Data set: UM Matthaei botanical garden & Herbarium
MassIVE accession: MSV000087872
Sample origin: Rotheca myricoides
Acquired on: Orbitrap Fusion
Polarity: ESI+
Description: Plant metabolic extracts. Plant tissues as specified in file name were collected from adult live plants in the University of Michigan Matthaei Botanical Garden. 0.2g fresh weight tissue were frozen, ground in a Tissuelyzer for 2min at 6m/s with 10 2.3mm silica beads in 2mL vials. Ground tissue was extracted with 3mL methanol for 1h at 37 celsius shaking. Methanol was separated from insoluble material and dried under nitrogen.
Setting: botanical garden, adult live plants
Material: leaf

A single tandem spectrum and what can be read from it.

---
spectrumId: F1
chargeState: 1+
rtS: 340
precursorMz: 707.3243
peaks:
  - [185.042, 4]
  - [199.037, 3]
  - [217.047, 28, "C10H10NaO4+"]
  - [333.204, 10, "C18H30NaO4+"]
  - [351.214, 100, "C18H32NaO5+"]
  - [379.100, 27, "C16H20NaO9+"]
  - [527.261, 12, "C28H40NaO8+"]
  - [545.272, 11, "C28H42NaO9+"]
  - [707.324, 38, "precursor"]
Annotation: Ion C34H52NaO14+, likely [M+Na]+ of C34H52O14; structure open.
